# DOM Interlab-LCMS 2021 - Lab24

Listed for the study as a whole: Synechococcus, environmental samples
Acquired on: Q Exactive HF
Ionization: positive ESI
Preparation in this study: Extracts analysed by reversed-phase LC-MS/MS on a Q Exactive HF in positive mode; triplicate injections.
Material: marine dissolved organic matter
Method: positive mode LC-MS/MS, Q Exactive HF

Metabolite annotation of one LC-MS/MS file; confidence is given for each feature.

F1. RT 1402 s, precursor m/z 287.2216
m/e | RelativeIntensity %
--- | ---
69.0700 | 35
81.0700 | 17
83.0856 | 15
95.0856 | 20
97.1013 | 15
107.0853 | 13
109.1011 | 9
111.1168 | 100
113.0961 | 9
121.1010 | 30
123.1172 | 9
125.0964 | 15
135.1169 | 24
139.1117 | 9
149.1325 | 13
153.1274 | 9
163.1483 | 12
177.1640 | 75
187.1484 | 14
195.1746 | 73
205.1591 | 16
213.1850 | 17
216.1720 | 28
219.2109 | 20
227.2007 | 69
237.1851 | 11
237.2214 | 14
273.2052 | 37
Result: Fragment formulas: 195.1746 C13H23O+, 177.1640 C13H21+, 111.1168 C8H15+. C16H31O4+; most likely C16H30O4 as [M+H]+. No structure assigned. Likely class: Fatty Acyls.

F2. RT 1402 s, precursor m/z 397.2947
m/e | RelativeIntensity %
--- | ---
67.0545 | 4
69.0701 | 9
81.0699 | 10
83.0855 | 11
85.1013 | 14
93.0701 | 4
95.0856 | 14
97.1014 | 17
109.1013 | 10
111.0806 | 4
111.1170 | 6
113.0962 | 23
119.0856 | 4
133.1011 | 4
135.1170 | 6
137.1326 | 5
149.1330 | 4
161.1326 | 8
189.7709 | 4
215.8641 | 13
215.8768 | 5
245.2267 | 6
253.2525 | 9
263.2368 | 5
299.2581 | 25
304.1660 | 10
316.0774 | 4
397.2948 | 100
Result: The ion is C23H41O5+.

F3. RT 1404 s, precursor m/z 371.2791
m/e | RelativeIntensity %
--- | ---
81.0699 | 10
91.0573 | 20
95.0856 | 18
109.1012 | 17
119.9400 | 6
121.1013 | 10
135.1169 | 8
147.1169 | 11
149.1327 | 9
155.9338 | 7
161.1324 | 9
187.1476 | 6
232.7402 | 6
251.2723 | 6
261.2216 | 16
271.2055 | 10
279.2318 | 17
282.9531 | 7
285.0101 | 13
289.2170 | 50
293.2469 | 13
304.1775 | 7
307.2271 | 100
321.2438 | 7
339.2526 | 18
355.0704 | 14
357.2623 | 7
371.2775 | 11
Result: Assigned ions: 339.2526 C20H35O4+, 307.2271 C19H31O3+, 289.2170 C19H29O2+, 279.2318 C18H31O2+, 109.1012 C8H13+, 95.0856 C7H11+. C21H39O5+; most likely C21H38O5 as [M+H]+. No structure assigned.

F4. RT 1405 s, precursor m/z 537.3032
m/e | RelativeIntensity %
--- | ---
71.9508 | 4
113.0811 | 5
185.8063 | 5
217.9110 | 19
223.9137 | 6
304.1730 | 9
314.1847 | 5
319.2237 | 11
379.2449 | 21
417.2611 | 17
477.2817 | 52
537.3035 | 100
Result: C27H46NaO9+; most likely C27H46O9 as [M+Na]+. No structure assigned.

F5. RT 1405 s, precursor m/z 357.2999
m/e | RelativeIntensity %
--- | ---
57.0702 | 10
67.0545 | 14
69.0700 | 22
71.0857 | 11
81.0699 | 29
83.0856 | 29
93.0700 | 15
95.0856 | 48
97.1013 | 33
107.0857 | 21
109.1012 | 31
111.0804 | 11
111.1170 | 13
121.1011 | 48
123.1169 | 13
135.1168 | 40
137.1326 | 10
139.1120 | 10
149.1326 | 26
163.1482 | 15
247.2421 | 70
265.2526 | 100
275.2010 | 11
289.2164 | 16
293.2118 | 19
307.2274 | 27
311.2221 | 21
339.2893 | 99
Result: Assigned ions: 339.2893 C21H39O3+, 265.2526 C18H33O+, 247.2421 C18H31+, 135.1168 C10H15+, 121.1011 C9H13+, 95.0856 C7H11+. Lipid MG 18:1 (C21H40O4, [M+H]+), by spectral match. Class: monoacylglycerol.

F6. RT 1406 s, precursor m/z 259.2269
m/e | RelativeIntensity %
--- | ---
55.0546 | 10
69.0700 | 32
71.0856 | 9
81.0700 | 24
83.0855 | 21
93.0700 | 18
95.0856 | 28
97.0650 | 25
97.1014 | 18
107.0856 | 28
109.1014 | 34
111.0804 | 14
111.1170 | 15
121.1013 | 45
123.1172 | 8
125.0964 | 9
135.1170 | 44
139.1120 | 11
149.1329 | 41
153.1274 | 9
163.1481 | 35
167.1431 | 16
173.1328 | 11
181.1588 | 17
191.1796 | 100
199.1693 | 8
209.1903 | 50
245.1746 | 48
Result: Fragments: 209.1903 C14H25O+, 191.1796 C14H23+. C15H31O3+; most likely C15H30O3 as [M+H]+. No structure assigned. Likely class: Fatty Acyls.

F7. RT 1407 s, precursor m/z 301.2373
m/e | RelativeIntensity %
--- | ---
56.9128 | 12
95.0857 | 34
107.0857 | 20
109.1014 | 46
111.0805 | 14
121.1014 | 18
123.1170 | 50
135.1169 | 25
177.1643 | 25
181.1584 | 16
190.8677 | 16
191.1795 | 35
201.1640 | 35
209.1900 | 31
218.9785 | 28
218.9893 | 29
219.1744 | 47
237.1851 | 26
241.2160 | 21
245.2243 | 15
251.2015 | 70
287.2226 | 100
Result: C17H33O4+; most likely C17H32O4 as [M+H]+. No structure assigned.

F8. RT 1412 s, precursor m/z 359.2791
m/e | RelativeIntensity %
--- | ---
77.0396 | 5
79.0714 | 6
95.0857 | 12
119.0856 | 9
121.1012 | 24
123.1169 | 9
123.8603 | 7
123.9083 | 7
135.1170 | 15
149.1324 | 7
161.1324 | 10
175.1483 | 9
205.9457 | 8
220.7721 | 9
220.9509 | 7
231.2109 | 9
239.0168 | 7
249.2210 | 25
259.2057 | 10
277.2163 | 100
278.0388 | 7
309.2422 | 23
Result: Peaks explained: 309.2422 C19H33O3+, 277.2163 C18H29O2+, 249.2210 C17H29O+, 121.1012 C9H13+. C20H39O5+; most likely C20H38O5 as [M+H]+. No structure assigned. Likely class: Fatty Acyls.

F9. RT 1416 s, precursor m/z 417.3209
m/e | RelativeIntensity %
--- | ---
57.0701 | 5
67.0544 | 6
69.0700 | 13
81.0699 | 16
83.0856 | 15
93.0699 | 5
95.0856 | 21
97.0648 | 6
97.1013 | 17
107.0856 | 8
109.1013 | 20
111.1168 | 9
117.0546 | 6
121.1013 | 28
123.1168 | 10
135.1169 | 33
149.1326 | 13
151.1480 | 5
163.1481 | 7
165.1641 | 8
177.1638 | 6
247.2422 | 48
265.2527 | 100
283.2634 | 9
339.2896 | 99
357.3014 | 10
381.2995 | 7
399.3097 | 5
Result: C23H45O6+; most likely C23H44O6 as [M+H]+. No structure assigned.

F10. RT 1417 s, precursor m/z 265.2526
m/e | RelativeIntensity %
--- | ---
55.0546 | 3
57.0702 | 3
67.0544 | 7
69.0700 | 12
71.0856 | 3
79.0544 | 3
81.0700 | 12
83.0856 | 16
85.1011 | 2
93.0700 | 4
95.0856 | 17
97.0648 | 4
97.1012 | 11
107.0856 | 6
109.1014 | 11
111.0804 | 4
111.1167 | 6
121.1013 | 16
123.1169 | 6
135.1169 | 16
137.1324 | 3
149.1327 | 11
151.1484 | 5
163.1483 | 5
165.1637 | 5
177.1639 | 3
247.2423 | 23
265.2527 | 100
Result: The ion is C18H33O+. Likely class: Fatty Acyls.

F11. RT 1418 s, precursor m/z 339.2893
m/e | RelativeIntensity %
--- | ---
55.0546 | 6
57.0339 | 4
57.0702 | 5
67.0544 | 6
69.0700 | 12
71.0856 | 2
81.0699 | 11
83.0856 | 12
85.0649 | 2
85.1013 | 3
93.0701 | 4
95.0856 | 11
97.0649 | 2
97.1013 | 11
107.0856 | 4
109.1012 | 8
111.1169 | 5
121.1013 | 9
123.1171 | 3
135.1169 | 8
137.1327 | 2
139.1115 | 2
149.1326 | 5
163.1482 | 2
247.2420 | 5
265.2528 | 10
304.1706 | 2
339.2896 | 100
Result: The ion is C21H39O3+. Likely class: Glycerolipids.

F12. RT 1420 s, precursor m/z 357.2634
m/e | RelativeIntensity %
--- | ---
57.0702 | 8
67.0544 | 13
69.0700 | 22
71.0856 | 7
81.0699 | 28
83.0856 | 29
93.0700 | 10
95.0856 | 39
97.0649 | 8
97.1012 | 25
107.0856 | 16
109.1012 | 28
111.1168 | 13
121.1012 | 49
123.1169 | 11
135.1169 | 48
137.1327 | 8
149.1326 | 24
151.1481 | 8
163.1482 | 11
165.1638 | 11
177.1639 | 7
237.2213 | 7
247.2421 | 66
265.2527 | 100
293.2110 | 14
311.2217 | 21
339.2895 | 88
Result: Fragment formulas: 265.2527 C18H33O+, 247.2421 C18H31+, 121.1012 C9H13+. C20H37O5+; most likely C20H36O5 as [M+H]+. No structure assigned.

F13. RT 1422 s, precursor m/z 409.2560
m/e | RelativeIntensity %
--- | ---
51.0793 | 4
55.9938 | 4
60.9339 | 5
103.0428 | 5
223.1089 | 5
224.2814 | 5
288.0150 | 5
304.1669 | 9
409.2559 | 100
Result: Unassigned.

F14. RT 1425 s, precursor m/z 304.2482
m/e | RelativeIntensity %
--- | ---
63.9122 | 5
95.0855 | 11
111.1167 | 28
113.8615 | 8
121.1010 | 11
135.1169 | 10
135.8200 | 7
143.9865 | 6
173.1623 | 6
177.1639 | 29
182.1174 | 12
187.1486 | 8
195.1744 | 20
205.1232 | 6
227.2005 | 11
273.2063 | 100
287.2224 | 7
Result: C16H34NO4+; most likely C16H30O4 as [M+NH4]+. No structure assigned.

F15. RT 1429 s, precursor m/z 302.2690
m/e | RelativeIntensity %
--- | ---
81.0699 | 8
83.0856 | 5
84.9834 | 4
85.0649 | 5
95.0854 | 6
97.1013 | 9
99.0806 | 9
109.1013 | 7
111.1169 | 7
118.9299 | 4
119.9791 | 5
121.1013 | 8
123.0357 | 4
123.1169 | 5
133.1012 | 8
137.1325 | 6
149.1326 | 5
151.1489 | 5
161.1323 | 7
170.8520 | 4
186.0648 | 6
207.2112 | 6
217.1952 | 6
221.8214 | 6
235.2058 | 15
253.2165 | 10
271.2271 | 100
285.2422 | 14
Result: The ion is C17H36NO3+.

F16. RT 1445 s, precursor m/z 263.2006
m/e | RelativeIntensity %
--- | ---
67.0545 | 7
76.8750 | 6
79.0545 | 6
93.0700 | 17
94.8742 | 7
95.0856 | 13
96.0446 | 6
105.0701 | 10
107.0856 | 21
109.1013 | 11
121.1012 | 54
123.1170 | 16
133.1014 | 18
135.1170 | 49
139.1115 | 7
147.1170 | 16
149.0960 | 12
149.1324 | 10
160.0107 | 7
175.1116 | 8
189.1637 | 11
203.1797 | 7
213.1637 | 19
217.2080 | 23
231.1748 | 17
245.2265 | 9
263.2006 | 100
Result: The ion is C17H27O2+.

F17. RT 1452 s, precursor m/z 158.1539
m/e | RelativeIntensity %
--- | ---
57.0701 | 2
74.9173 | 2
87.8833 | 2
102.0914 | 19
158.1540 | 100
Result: C9H20NO+; most likely C9H19NO as [M+H]+. No structure assigned.
Possible structures for C9H19NO [M+H]+ (probability): N,N-dibutylformamide, CCCCN(C=O)CCCC, p=0.18 | N-tert-butyl-2,2-dimethylpropanamide, CC(C)(C)NC(=O)C(C)(C)C, p=0.05 | N-butyl-N-(2-methylpropyl)formamide, CCCCN(C=O)CC(C)C, p=0.03 | other, p=0.74

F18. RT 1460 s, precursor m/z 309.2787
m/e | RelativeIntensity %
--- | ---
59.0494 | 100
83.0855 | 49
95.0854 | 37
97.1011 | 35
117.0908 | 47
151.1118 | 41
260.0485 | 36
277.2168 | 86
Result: The ion is C20H37O2+.

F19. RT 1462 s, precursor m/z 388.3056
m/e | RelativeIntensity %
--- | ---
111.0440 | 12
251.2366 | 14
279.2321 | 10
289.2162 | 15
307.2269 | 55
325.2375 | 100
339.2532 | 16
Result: The ion is C21H42NO5+.

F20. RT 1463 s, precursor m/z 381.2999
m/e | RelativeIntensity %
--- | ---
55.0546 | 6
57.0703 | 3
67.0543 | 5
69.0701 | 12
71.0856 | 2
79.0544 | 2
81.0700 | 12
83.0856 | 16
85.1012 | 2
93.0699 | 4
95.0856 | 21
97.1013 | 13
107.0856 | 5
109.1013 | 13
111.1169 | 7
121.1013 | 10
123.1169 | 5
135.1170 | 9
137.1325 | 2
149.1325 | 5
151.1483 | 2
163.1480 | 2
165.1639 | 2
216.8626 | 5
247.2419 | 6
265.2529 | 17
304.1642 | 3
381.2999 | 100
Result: Fragments: 265.2529 C18H33O+, 95.0856 C7H11+. The ion is C23H41O4+. Likely class: Glycerolipids.
